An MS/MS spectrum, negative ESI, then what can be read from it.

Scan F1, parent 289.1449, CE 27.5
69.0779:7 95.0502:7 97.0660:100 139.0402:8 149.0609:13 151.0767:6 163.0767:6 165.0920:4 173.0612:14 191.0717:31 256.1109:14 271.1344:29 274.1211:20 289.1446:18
Composition C17H21O4-; not identified further. Confidence 1.00.
Assigned peaks: 289.1446: C17H21O4- precursor; 274.1211: C16H18O4-•; 271.1344: C17H19O3- (loss of H2O); 256.1109: C16H16O3-•; 191.0717: C11H11O3- (loss of C6H10O); 173.0612: C11H9O2-; 165.0920: C10H13O2-; 163.0767: C10H11O2-; 151.0767: C9H11O2-; 149.0609: C9H9O2-; 139.0402: C7H7O3-; 97.0660: C6H9O-; 95.0502: C6H7O-

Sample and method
Organism listed for the study: Leonurus japonicus
Mass spectrometer: Q Exactive
Study: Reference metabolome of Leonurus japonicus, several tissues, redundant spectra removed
